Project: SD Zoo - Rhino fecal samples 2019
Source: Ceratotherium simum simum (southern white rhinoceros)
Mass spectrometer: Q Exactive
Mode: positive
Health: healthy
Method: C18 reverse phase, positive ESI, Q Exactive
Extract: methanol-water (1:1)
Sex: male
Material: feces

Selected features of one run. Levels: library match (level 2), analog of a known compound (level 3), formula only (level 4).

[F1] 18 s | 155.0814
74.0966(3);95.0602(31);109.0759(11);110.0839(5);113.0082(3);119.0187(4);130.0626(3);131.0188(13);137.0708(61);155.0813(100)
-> C7H11N2O2+; most likely C7H10N2O2 as [M+H]+. No structure assigned. (p = 0.97).
Peaks:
- 155.0813 C7H11N2O2+ precursor
- 137.0708 C7H9N2O+ (H2O lost)
- 109.0759 C6H9N2+ (CH2O2 lost)
- 95.0602 C5H7N2+ (C2H4O2 lost)
Possible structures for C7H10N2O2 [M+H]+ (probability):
- 3-(1-methylimidazol-4-yl)propanoic acid, Cn1cnc(CCC(=O)O)c1, p=0.10
- something else, p=0.90

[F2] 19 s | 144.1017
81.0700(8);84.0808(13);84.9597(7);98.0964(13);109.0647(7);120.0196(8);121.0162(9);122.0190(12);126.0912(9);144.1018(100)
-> The ion is C7H14NO2+. (p = 1.00).
Peaks:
- 144.1018 C7H14NO2+ precursor
- 126.0912 C7H12NO+ (H2O lost)
- 109.0647 C7H9O+ (H2O + NH3 lost)
- 98.0964 C6H12N+ (CH2O2 lost)
- 84.0808 C5H10N+ (C2H4O2 lost)
- 81.0700 C6H9+ (CH5NO2 lost)

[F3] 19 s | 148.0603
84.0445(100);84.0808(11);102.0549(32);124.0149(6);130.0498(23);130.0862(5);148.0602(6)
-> Level 2: glutamic acid | C5H9NO4 | [M+H]+ | O=C(O)CCC(N)C(=O)O.
Peaks:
- 148.0602 C5H10NO4+ precursor
- 130.0498 C5H8NO3+ (H2O lost)
- 102.0549 C4H8NO2+ (CH2O2 lost)
- 84.0445 C4H6NO+ (CH2O2 + H2O lost)

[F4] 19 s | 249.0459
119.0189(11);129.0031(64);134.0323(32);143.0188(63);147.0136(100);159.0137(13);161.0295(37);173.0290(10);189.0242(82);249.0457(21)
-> No annotation.

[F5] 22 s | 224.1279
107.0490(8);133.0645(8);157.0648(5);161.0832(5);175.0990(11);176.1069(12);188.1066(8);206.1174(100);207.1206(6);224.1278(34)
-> The ion is C12H18NO3+. (p = 1.00).
Peaks:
- 224.1278 C12H18NO3+ precursor
- 206.1174 C12H16NO2+ (H2O lost)
- 188.1066 C12H14NO+ (2 H2O lost)
- 176.1069 C11H14NO+ (CH4O2 lost)
- 175.0990 C11H13NO+•
- 157.0648 C11H9O+ (CH9NO2 lost)
- 133.0645 C9H9O+ (C3H9NO2 lost)
- 107.0490 C7H7O+

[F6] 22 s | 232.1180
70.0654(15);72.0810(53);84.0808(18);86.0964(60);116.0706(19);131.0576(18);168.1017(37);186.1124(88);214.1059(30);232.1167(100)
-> The ion is C10H18NO5+. Likely class: Carboxylic acids and derivatives. (p = 0.99).
Peaks:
- 232.1167 C10H18NO5+ precursor
- 186.1124 C9H16NO3+ (CH2O2 lost)
- 168.1017 C9H14NO2+ (CH2O2 + H2O lost)
- 116.0706 C5H10NO2+
- 86.0964 C5H12N+
- 84.0808 C5H10N+
- 72.0810 C4H10N+
- 70.0654 C4H8N+
Possible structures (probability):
- CC(C)C(NCC(=O)C(O)C(O)CO)C(=O)O as [M+H-H2O]+, p=0.08
- CC(C)C(C(=O)O)N1CC(O)CC1C(=O)O as [M+H]+, p=0.05
- something else, p=0.87

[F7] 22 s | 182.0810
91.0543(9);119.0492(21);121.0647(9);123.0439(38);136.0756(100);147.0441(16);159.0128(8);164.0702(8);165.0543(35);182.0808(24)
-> Tentative: Tyrosine (C9H11NO3, [M+H]+), NC(Cc1ccc(O)cc1)C(=O)O, or a close isomer.
Peaks:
- 182.0808 C9H12NO3+ precursor
- 165.0543 C9H9O3+ (NH3 lost)
- 147.0441 C9H7O2+ (H2O + NH3 lost)
- 136.0756 C8H10NO+ (CH2O2 lost)
- 123.0439 C7H7O2+ (C2H5NO lost)
- 121.0647 C8H9O+ (CH3NO2 lost)
- 119.0492 C8H7O+ (CH5NO2 lost)
- 91.0543 C7H7+ (C2H5NO3 lost)

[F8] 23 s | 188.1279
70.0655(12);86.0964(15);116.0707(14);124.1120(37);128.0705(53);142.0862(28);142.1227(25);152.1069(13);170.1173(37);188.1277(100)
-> The ion is C9H18NO3+. Likely class: Carboxylic acids and derivatives. (p = 1.00).
Peaks:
- 188.1277 C9H18NO3+ precursor
- 170.1173 C9H16NO2+ (H2O lost)
- 152.1069 C9H14NO+ (2 H2O lost)
- 142.1227 C8H16NO+ (CH2O2 lost)
- 142.0862 C7H12NO2+ (C2H6O lost)
- 128.0705 C6H10NO2+ (C3H8O lost)
- 124.1120 C8H14N+ (CH2O2 + H2O lost)
- 116.0707 C5H10NO2+ (C4H8O lost)
- 86.0964 C5H12N+
- 70.0655 C4H8N+

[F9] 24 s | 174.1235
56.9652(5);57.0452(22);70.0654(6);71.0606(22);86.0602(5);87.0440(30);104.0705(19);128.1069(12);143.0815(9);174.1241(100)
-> C7H16N3O2+; most likely C7H15N3O2 as [M+H]+. No structure assigned. Likely class: Carboxylic acids and derivatives. (p = 0.91).
Peaks:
- 174.1241 C7H16N3O2+ precursor
- 143.0815 C6H11N2O2+ (CH5N lost)
- 104.0705 C4H10NO2+ (C3H6N2 lost)
- 87.0440 C4H7O2+ (C3H9N3 lost)
- 86.0602 C4H8NO+ (C3H8N2O lost)
- 71.0606 C3H7N2+
- 70.0654 C4H8N+
- 57.0452 C2H5N2+
Possible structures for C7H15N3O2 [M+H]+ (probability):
- CN=C(NC)NCCCC(=O)O (in silico), p=0.21
- something else, p=0.79

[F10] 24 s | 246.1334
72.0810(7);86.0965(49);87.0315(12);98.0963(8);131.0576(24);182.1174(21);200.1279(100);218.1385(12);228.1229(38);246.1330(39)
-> The ion is C11H20NO5+. Likely class: Carboxylic acids and derivatives. (p = 1.00).
Peaks:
- 246.1330 C11H20NO5+ precursor
- 228.1229 C11H18NO4+ (H2O lost)
- 218.1385 C10H20NO4+ (CO lost)
- 200.1279 C10H18NO3+ (CH2O2 lost)
- 182.1174 C10H16NO2+ (CH2O2 + H2O lost)
- 98.0963 C6H12N+
- 86.0965 C5H12N+
- 72.0810 C4H10N+

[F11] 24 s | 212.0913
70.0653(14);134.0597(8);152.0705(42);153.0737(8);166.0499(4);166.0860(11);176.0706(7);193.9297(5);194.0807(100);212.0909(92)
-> The ion is C10H14NO4+. (p = 1.00).
Peaks:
- 212.0909 C10H14NO4+ precursor
- 194.0807 C10H12NO3+ (H2O lost)
- 176.0706 C10H10NO2+ (2 H2O lost)
- 166.0860 C9H12NO2+ (CH2O2 lost)
- 166.0499 C8H8NO3+ (C2H6O lost)
- 152.0705 C8H10NO2+ (C2H4O2 lost)
- 134.0597 C8H8NO+ (C2H6O3 lost)
- 70.0653 C4H8N+

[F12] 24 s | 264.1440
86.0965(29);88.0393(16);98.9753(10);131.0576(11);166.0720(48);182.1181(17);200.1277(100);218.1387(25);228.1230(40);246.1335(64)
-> C11H22NO6+; most likely C11H21NO6 as [M+H]+. No structure assigned. Likely class: Carboxylic acids and derivatives. (p = 0.95).
Peaks:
- 246.1335 C11H20NO5+ (H2O lost)
- 228.1230 C11H18NO4+ (2 H2O lost)
- 218.1387 C10H20NO4+ (CH2O2 lost)
- 200.1277 C10H18NO3+ (CH2O2 + H2O lost)
- 182.1181 C10H16NO2+ (CH6O4 lost)
- 88.0393 C3H6NO2+
- 86.0965 C5H12N+
Possible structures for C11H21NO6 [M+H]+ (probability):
- CC(C)CC(NCC(=O)C(O)C(O)CO)C(=O)O, p=0.19
- CC(C)CC(NCC1(O)OCC(O)C1O)C(=O)O (in silico), p=0.06
- something else, p=0.75

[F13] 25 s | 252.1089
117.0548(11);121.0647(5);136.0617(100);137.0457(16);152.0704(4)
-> [M+H]+ of C10H13N5O3. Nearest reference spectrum Deoxyadenosine, Nc1ncnc2c1ncn2C1CC(O)C(CO)O1; the fit is partial, so an isomer is as likely. The spectrum does not separate it from 5'-deoxyadenosine (CC1OC(n2cnc3c(N)ncnc32)C(O)C1O). Class: Purine nucleosides.
Peaks:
- 136.0617 C5H6N5+
- 117.0548 C5H9O3+

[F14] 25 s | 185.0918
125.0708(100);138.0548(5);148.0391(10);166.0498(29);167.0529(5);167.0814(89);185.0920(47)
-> C8H13N2O3+; most likely C8H12N2O3 as [M+H]+. No structure assigned. (p = 0.82).
Peaks:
- 185.0920 C8H13N2O3+ precursor
- 167.0814 C8H11N2O2+ (H2O lost)
- 138.0548 C7H8NO2+ (CH5NO lost)
- 125.0708 C6H9N2O+ (C2H4O2 lost)

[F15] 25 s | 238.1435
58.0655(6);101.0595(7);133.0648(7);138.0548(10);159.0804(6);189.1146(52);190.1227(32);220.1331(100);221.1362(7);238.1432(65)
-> C13H20NO3+; most likely C13H19NO3 as [M+H]+. No structure assigned. (p = 0.96).
Peaks:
- 238.1432 C13H20NO3+ precursor
- 220.1331 C13H18NO2+ (H2O lost)
- 190.1227 C12H16NO+ (CH4O2 lost)
- 189.1146 C12H15NO+•
- 159.0804 C11H11O+ (C2H9NO2 lost)
- 138.0548 C7H8NO2+
- 133.0648 C9H9O+
- 101.0595 C5H9O2+
- 58.0655 C3H8N+

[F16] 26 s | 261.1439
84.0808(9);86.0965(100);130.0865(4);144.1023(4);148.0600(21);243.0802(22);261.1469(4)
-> [M+H]+ of C11H20N2O5. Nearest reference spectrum Leu-Glu, CC(C)CC(N)C(=O)NC(CCC(=O)O)C(=O)O; the fit is partial, so an isomer is as likely.
Peaks:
- 261.1469 C11H21N2O5+ precursor
- 148.0600 C5H10NO4+
- 130.0865 C6H12NO2+
- 86.0965 C5H12N+
- 84.0808 C5H10N+

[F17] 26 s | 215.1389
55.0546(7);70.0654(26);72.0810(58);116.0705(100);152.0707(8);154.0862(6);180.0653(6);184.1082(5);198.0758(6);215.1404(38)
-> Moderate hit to Valylproline, CC(C)C(N)C(=O)N1CCCC1C(=O)O; C10H18N2O3 as [M+H]+. The formula is firmer than the structure. Compound class: Organic acids and derivatives / Carboxylic acids and derivatives.
Peaks:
- 215.1404 C10H19N2O3+ precursor
- 116.0705 C5H10NO2+ (C5H9NO lost)
- 72.0810 C4H10N+
- 70.0654 C4H8N+
- 55.0546 C4H7+

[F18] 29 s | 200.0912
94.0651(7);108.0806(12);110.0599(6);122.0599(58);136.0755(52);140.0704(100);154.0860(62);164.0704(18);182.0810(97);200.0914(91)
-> The ion is C9H14NO4+. (p = 1.00).
Peaks:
- 200.0914 C9H14NO4+ precursor
- 182.0810 C9H12NO3+ (H2O lost)
- 164.0704 C9H10NO2+ (2 H2O lost)
- 154.0860 C8H12NO2+ (CH2O2 lost)
- 140.0704 C7H10NO2+ (C2H4O2 lost)
- 136.0755 C8H10NO+ (CH2O2 + H2O lost)
- 122.0599 C7H8NO+ (C2H6O3 lost)
- 110.0599 C6H8NO+ (C3H6O3 lost)
- 108.0806 C7H10N+ (C2H4O4 lost)
- 94.0651 C6H8N+

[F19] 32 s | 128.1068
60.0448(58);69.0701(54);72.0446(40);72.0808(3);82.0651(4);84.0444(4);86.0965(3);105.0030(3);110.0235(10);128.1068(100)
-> The ion is C7H14NO+. (p = 1.00).
Peaks:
- 128.1068 C7H14NO+ precursor
- 86.0965 C5H12N+ (C2H2O lost)
- 84.0444 C4H6NO+ (C3H8 lost)
- 82.0651 C5H8N+ (C2H6O lost)
- 72.0808 C4H10N+ (C3H4O lost)
- 72.0446 C3H6NO+ (C4H8 lost)
- 69.0701 C5H9+ (C2H5NO lost)
- 60.0448 C2H6NO+ (C5H8 lost)

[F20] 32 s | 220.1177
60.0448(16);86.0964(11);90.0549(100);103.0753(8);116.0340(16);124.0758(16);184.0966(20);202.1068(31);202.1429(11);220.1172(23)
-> C9H17NO5, seen as [M+H]+. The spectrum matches pantothenic acid, CC(C)(CO)C(O)C(=O)NCCC(=O)O (MSI level 2).
Peaks:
- 220.1172 C9H18NO5+ precursor
- 202.1068 C9H16NO4+ (H2O lost)
- 184.0966 C9H14NO3+ (2 H2O lost)
- 124.0758 C7H10NO+ (C2H8O4 lost)
- 116.0340 C4H6NO3+ (*C(=O)NCCC(=O)O)
- 103.0753 C5H11O2+ (*C(O)C(C)(C)CO)
- 90.0549 C3H8NO2+
- 86.0964 C5H12N+

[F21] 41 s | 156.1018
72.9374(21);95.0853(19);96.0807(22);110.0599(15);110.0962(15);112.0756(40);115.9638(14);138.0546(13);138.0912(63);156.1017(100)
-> The ion is C8H14NO2+. (p = 0.99).
Peaks:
- 156.1017 C8H14NO2+ precursor
- 138.0912 C8H12NO+ (H2O lost)
- 112.0756 C6H10NO+ (C2H4O lost)
- 110.0962 C7H12N+ (CH2O2 lost)
- 110.0599 C6H8NO+ (C2H6O lost)
- 96.0807 C6H10N+ (C2H4O2 lost)
- 95.0853 C7H11+ (CH3NO2 lost)

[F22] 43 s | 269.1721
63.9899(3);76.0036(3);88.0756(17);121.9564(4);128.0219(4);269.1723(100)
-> Unassigned.

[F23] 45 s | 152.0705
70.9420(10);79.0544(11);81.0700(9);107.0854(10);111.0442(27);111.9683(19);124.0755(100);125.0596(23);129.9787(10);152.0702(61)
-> The ion is C8H10NO2+. (p = 0.99).
Peaks:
- 152.0702 C8H10NO2+ precursor
- 125.0596 C7H9O2+ (HCN lost)
- 124.0755 C7H10NO+ (CO lost)
- 111.0442 C6H7O2+ (C2H3N lost)
- 81.0700 C6H9+ (C2HNO2 lost)
- 79.0544 C6H7+ (C2H3NO2 lost)

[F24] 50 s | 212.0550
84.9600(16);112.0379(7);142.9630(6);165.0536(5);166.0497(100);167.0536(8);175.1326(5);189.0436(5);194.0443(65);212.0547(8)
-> C9H10NO5+; most likely C9H9NO5 as [M+H]+. No structure assigned. (p = 0.96).
Peaks:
- 212.0547 C9H10NO5+ precursor
- 194.0443 C9H8NO4+ (H2O lost)
- 166.0497 C8H8NO3+ (CH2O2 lost)
Possible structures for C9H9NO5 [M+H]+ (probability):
- DIMBOA, COc1ccc2c(c1)OC(O)C(=O)N2O, p=0.35
- 4-(3,5-dihydroxy-2-pyridinyl)-4-oxobutanoic acid, O=C(O)CCC(=O)c1ncc(O)cc1O, p=0.04
- O=C(O)CNc1cc(C(=O)O)ccc1O (in silico), p=0.03
- something else, p=0.58

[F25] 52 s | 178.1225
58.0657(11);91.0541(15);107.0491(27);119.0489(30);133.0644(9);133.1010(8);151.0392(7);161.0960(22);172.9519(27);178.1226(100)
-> The ion is C11H16NO+. (p = 0.99).
Peaks:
- 178.1226 C11H16NO+ precursor
- 161.0960 C11H13O+ (NH3 lost)
- 133.1010 C10H13+ (CH3NO lost)
- 133.0644 C9H9O+ (C2H7N lost)
- 119.0489 C8H7O+ (C3H9N lost)
- 107.0491 C7H7O+ (C4H9N lost)
- 91.0541 C7H7+ (C4H9NO lost)
- 58.0657 C3H8N+
Possible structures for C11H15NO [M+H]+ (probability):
- 1-(3-methyl-2,3-dihydro-1-benzofuran-2-yl)ethanamine, CC(N)C1Oc2ccccc2C1C, p=0.16
- 1-(2,3-dihydro-1-benzofuran-2-yl)propan-1-amine, CCC(N)C1Cc2ccccc2O1, p=0.06
- 1-(3,4-dihydro-2H-chromen-2-yl)ethanamine, CC(N)C1CCc2ccccc2O1, p=0.04
- something else, p=0.74

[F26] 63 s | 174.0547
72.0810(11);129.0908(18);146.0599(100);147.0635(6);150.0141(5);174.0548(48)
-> C10H8NO2+; most likely C10H7NO2 as [M+H]+. No structure assigned. (p = 0.95).
Peaks:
- 174.0548 C10H8NO2+ precursor
- 146.0599 C9H8NO+ (CO lost)
Possible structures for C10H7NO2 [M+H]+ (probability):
- 2-quinolinecarboxylic acid, O=C(O)c1ccc2ccccc2n1, p=0.23
- something else, p=0.77

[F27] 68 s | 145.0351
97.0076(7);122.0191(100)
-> Not annotated.

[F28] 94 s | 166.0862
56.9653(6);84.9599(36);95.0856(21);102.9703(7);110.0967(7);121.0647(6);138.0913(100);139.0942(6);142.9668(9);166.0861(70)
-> The ion is C9H12NO2+. (p = 0.99).
Peaks:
- 166.0861 C9H12NO2+ precursor
- 138.0913 C8H12NO+ (CO lost)
- 121.0647 C8H9O+ (CH3NO lost)
- 110.0967 C7H12N+ (C2O2 lost)
- 95.0856 C7H11+ (C2HNO2 lost)

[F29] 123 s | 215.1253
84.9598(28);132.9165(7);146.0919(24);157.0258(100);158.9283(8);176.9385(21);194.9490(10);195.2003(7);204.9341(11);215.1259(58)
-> Unassigned.

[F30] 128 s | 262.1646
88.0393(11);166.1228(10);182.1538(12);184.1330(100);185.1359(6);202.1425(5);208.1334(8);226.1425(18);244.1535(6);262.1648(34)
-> C12H24NO5+; most likely C12H23NO5 as [M+H]+. No structure assigned. (p = 0.97).
Peaks:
- 262.1648 C12H24NO5+ precursor
- 244.1535 C12H22NO4+ (H2O lost)
- 208.1334 C12H18NO2+ (3 H2O lost)
- 184.1330 C10H18NO2+ (C2H6O3 lost)
- 182.1538 C11H20NO+ (CH4O4 lost)
- 166.1228 C10H16NO+ (C2H8O4 lost)
- 88.0393 C3H6NO2+
